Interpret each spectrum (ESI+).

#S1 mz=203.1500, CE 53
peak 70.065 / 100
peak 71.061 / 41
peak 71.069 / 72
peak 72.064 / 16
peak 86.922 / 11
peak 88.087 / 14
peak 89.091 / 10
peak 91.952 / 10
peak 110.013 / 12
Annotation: Ion C8H19N4O2+, likely [M+H]+ of C8H18N4O2; structure open. Likely class: Carboxylic acids and derivatives. Retention time: 900 s.
Structure candidates for C8H18N4O2 [M+H]+, most likely first: Symmetric dimethylarginine, CN=C(NC)NCCCC(N)C(=O)O, p=38%; C[N+](C)=C(N)NCCCC(N)C(=O)[O-], p=5%; other, p=57%
Annotated peaks: m/z 70.065 C4H8N+; m/z 71.061 C3H7N2+; m/z 88.087 C3H10N3+

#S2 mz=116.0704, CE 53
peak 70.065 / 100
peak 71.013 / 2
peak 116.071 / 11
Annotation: Composition C5H10NO2+; not identified further. Likely class: Carboxylic acids and derivatives. Possibly formed in the source. Retention time: 897 s.
Annotated peaks: m/z 70.065 C4H8N+ (loss of CH2O2); m/z 116.071 precursor

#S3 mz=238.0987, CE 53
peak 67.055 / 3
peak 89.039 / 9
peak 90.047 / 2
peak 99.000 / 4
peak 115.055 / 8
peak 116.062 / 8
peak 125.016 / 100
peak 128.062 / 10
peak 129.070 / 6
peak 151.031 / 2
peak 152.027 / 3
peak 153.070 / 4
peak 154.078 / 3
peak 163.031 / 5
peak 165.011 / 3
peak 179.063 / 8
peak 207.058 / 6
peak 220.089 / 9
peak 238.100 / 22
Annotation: C13H16ClNO, seen as [M+H]+. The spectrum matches Ketamine, CNC1(c2ccccc2Cl)CCCCC1=O (MSI level 2). Compound class: Benzenoids / Benzene and substituted derivatives. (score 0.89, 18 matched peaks). Retention time: 887 s.
Annotated peaks: m/z 67.055 C5H7+; m/z 89.039 C7H5+; m/z 99.000 C5H4Cl+; m/z 115.055 C9H7+; m/z 125.016 C7H6Cl+ chlorobenzyl; m/z 128.062 C10H8+•; m/z 129.070 C10H9+; m/z 151.031 C9H8Cl+ (loss of C4H9NO); m/z 152.027 C8H7ClN+ (loss of C5H10O); m/z 163.031 C10H8Cl+ (loss of C3H9NO); m/z 165.011 C9H6ClO+ (loss of C4H11N); m/z 238.100 precursor

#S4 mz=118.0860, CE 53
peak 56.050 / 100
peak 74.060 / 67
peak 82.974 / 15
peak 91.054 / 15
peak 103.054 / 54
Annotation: Composition C5H12NO2+; not identified further. Retention time: 894 s.
Annotated peaks: m/z 56.050 C3H6N+ (loss of C2H6O2); m/z 74.060 C3H8NO+ (loss of C2H4O)

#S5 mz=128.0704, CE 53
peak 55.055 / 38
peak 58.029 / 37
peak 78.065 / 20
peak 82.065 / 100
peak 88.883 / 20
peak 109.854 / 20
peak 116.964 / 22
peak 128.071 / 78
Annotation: Composition C6H10NO2+; not identified further. Retention time: 908 s.
Structure candidates for C6H9NO2 [M+H]+, most likely first: 2,3,4,5-tetrahydropyridine-2-carboxylic acid, O=C(O)C1CCCC=N1, p=17%; 4-Methylene-proline, C=C1CNC(C(=O)O)C1, p=10%; 4-methyl-2-pyrroline-5-carboxylic acid, CC1C=CNC1C(=O)O, p=10%; other, p=63%
Annotated peaks: m/z 55.055 C4H7+ (loss of C2H3NO2); m/z 58.029 C2H4NO+ (loss of C4H6O); m/z 82.065 C5H8N+ (loss of CH2O2); m/z 128.071 precursor

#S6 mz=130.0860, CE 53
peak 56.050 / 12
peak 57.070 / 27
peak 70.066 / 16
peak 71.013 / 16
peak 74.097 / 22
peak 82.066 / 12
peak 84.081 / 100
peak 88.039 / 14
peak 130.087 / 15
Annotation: Ion C6H12NO2+, likely [M+H]+ of C6H11NO2; structure open. Likely class: Carboxylic acids and derivatives. Retention time: 885 s.
Structure candidates for C6H11NO2 [M+H]+, most likely first: Pipecolic acid, O=C(O)C1CCCCN1, p=17%; 2-iminohexanoic acid, CCCCC(=N)C(=O)O, p=4%; other, p=79%
Annotated peaks: m/z 56.050 C3H6N+ (loss of C3H6O2); m/z 57.070 C4H9+ (loss of C2H3NO2); m/z 70.066 C4H8N+ (loss of C2H4O2); m/z 71.013 C3H3O2+ (loss of C3H9N); m/z 74.097 C4H12N+ (loss of C2O2); m/z 82.066 C5H8N+ (loss of CH4O2); m/z 84.081 C5H10N+ (loss of CH2O2); m/z 88.039 C3H6NO2+ (loss of C3H6); m/z 130.087 precursor

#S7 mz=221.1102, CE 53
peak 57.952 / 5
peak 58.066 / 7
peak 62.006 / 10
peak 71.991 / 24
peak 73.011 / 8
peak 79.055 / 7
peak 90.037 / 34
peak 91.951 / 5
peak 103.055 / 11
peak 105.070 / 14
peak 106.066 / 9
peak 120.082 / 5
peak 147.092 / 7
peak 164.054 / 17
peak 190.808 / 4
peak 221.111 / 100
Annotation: Level 3: C12H16N2S | [M+H]+ | Xylazine or isomer | Cc1cccc(C)c1NC1=NCCCS1. Class: Benzene and substituted derivatives. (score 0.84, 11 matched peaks). Retention time: 911 s.
Annotated peaks: m/z 58.066 C3H8N+; m/z 62.006 CH4NS+; m/z 71.991 C2H2NS+; m/z 73.011 C3H5S+; m/z 90.037 C3H8NS+; m/z 103.055 C8H7+; m/z 105.070 C8H9+; m/z 106.066 C7H8N+; m/z 120.082 C8H10N+; m/z 147.092 C9H11N2+ (loss of C3H6S); m/z 164.054 C9H10NS+ (loss of C3H7N); m/z 221.111 precursor

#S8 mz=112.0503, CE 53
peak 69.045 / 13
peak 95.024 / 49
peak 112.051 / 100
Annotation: Ion C4H6N3O+, likely [M+H]+ of C4H5N3O; structure open. Retention time: 881 s.
Structure candidates for C4H5N3O [M+H]+, most likely first: Cytosine, N=c1ccnc(O)[nH]1, p=26%; 4-methanimidoyl-1,3-dihydroimidazol-2-one, N=Cc1c[nH]c(=O)[nH]1, p=3%; other, p=71%
Annotated peaks: m/z 69.045 C3H5N2+ (loss of HNCO); m/z 95.024 C4H3N2O+ (loss of NH3); m/z 112.051 precursor

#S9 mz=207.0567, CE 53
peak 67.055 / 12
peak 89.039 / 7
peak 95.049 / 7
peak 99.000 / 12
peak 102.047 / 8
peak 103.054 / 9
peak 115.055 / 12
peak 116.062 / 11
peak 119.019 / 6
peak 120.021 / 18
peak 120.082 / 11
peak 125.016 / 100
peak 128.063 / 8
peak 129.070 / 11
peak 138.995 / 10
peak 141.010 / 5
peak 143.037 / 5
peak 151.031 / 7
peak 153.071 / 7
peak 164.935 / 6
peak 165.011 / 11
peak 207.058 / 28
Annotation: Level 4: C12H12ClO+. Retention time: 888 s.
Annotated peaks: m/z 67.055 C5H7+; m/z 89.039 C7H5+; m/z 95.049 C6H7O+; m/z 99.000 C5H4Cl+; m/z 103.054 C8H7+; m/z 115.055 C9H7+ (loss of C3H5ClO); m/z 116.062 C9H8+•; m/z 125.016 C7H6Cl+ (loss of C5H6O); m/z 129.070 C10H9+ (loss of C2H3ClO); m/z 138.995 C7H4ClO+ (loss of C5H8); m/z 141.010 C7H6ClO+ (loss of C5H6); m/z 151.031 C9H8Cl+ (loss of C3H4O); m/z 153.071 C12H9+ (loss of H3ClO); m/z 165.011 C9H6ClO+ (loss of C3H6); m/z 207.058 precursor

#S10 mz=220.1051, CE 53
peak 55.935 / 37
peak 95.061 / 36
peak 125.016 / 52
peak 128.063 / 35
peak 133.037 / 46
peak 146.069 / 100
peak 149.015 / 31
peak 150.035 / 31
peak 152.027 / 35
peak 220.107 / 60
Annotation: No confident match or formula. Retention time: 885 s.

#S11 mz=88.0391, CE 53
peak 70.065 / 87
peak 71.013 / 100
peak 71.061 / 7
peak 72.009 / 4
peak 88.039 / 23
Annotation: Composition C3H6NO2+; not identified further. Retention time: 898 s.
Annotated peaks: m/z 71.013 C3H3O2+ (loss of NH3); m/z 72.009 C2H2NO2+ (loss of CH4); m/z 88.039 precursor

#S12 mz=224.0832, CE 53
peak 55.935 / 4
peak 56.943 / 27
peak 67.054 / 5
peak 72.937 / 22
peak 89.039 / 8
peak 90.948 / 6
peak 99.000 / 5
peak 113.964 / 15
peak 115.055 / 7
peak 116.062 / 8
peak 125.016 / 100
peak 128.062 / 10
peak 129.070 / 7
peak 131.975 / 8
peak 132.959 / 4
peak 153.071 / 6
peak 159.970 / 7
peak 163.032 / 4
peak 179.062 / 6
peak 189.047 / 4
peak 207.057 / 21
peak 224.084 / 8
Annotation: Composition C12H15ClNO+; not identified further. Likely class: Benzene and substituted derivatives. Retention time: 898 s.
Annotated peaks: m/z 67.054 C5H7+; m/z 89.039 C7H5+; m/z 99.000 C5H4Cl+; m/z 115.055 C9H7+; m/z 125.016 C7H6Cl+ (loss of C5H9NO); m/z 129.070 C10H9+ (loss of C2H6ClNO); m/z 163.032 C10H8Cl+ (loss of C2H7NO); m/z 179.062 C11H12Cl+ (loss of CH3NO); m/z 189.047 C12H10Cl+ (loss of H2O + NH3); m/z 207.057 C12H12ClO+ (loss of NH3); m/z 224.084 precursor

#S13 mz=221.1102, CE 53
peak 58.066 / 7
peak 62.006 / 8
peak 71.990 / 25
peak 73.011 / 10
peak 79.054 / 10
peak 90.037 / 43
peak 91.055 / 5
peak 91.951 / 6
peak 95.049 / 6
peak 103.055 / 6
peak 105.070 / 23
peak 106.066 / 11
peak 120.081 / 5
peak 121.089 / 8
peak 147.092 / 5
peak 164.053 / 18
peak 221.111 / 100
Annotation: C12H16N2S, seen as [M+H]+. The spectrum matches Xylazine, Cc1cccc(C)c1NC1=NCCCS1 (MSI level 2). Class: Benzenoids > Benzene and substituted derivatives. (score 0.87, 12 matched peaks). Retention time: 888 s.
Annotated peaks: m/z 58.066 C3H8N+; m/z 62.006 CH4NS+; m/z 71.990 C2H2NS+; m/z 73.011 C3H5S+; m/z 90.037 C3H8NS+; m/z 103.055 C8H7+; m/z 105.070 C8H9+ (*c1c(C)cccc1C); m/z 106.066 C7H8N+; m/z 120.081 C8H10N+ (*Nc1c(C)cccc1C); m/z 121.089 C8H11N+•; m/z 147.092 C9H11N2+ (loss of C3H6S); m/z 164.053 C9H10NS+ (loss of C3H7N); m/z 221.111 precursor

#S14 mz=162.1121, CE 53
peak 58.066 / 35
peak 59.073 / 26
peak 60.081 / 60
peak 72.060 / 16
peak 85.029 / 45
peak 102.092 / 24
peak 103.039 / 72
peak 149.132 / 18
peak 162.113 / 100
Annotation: Composition C7H16NO3+; not identified further. Likely class: Organonitrogen compounds. Retention time: 888 s.
Annotated peaks: m/z 58.066 C3H8N+; m/z 60.081 C3H10N+; m/z 85.029 C4H5O2+ (loss of C3H11NO); m/z 102.092 C5H12NO+ (loss of C2H4O2); m/z 103.039 C4H7O3+ (loss of C3H9N); m/z 162.113 precursor

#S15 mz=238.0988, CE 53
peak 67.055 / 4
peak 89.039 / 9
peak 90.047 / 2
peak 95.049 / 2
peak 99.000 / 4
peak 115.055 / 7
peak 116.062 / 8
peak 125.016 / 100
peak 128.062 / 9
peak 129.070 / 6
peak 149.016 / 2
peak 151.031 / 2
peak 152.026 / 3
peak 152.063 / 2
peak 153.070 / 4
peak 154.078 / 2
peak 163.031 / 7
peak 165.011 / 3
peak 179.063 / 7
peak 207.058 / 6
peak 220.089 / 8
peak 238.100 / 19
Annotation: Ketamine, C13H16ClNO, [M+H]+, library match (level 2). SMILES CNC1(c2ccccc2Cl)CCCCC1=O. Compound class: Benzenoids > Benzene and substituted derivatives. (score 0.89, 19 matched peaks). Retention time: 910 s.
Annotated peaks: m/z 67.055 C5H7+; m/z 89.039 C7H5+; m/z 99.000 C5H4Cl+; m/z 115.055 C9H7+; m/z 125.016 C7H6Cl+ chlorobenzyl; m/z 129.070 C10H9+; m/z 149.016 C9H6Cl+ (loss of C4H11NO); m/z 151.031 C9H8Cl+ (loss of C4H9NO); m/z 152.026 C8H7ClN+ (loss of C5H10O); m/z 163.031 C10H8Cl+ (loss of C3H9NO); m/z 165.011 C9H6ClO+ (loss of C4H11N); m/z 238.100 precursor

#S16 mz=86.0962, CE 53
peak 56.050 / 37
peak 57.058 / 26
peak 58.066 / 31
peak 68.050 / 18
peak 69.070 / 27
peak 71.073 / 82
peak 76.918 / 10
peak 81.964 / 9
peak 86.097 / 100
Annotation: Composition C5H12N+; not identified further. Retention time: 885 s.
Annotated peaks: m/z 56.050 C3H6N+ (loss of C2H6); m/z 58.066 C3H8N+ (loss of C2H4); m/z 69.070 C5H9+ (loss of NH3); m/z 86.097 precursor

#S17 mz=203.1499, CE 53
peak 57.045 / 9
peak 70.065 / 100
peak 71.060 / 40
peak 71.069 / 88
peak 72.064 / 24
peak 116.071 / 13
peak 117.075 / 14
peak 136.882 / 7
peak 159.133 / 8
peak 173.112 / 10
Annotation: Ion C8H19N4O2+, likely [M+H]+ of C8H18N4O2; structure open. Likely class: Carboxylic acids and derivatives. Retention time: 878 s.
Structure candidates for C8H18N4O2 [M+H]+, most likely first: Symmetric dimethylarginine, CN=C(NC)NCCCC(N)C(=O)O, p=38%; C[N+](C)=C(N)NCCCC(N)C(=O)[O-], p=5%; other, p=57%
Annotated peaks: m/z 57.045 C2H5N2+; m/z 70.065 C4H8N+; m/z 71.060 C3H7N2+; m/z 116.071 C5H10NO2+ (loss of C3H9N3)

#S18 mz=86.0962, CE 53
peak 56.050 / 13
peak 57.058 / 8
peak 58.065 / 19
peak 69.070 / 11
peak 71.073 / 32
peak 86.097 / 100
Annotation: Composition C5H12N+; not identified further. Retention time: 908 s.
Annotated peaks: m/z 56.050 C3H6N+ (loss of C2H6); m/z 58.065 C3H8N+ (loss of C2H4); m/z 69.070 C5H9+ (loss of NH3); m/z 86.097 precursor

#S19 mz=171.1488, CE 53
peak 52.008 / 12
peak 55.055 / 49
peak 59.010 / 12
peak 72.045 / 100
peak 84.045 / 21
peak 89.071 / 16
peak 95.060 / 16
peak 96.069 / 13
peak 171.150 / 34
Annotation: Ion C9H19N2O+, likely [M+H]+ of C9H18N2O; structure open. Retention time: 878 s.
Structure candidates for C9H18N2O [M+H]+, most likely first: 3-Cyclohexyl-1,1-dimethylurea, CN(C)C(=O)NC1CCCCC1, p=15%; N,N,4,4,6-pentamethyl-5,6-dihydro-1,3-oxazin-2-amine, CC1CC(C)(C)N=C(N(C)C)O1, p=13%; other, p=72%
Annotated peaks: m/z 55.055 C4H7+; m/z 72.045 C3H6NO+ (loss of C6H13N); m/z 84.045 C4H6NO+ (loss of C5H13N); m/z 89.071 C3H9N2O+ (loss of C6H10); m/z 171.150 precursor

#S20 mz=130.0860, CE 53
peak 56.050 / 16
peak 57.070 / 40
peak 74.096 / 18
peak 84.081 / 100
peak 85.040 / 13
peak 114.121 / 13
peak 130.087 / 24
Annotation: Ion C6H12NO2+, likely [M+H]+ of C6H11NO2; structure open. Likely class: Carboxylic acids and derivatives. Retention time: 907 s.
Annotated peaks: m/z 56.050 C3H6N+ (loss of C3H6O2); m/z 57.070 C4H9+ (loss of C2H3NO2); m/z 74.096 C4H12N+ (loss of C2O2); m/z 84.081 C5H10N+ (loss of CH2O2); m/z 130.087 precursor

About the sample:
Sample origin: Rattus norvegicus
Instrument: Thermo Q Exactive Orbitrap
Run details: dose: 15 mg/kg/day; time: 3 weeks treatment; material: serum; treatment: fluoxetine; health: chronic social isolation (depression model); group: Chronic social isolation
Dataset: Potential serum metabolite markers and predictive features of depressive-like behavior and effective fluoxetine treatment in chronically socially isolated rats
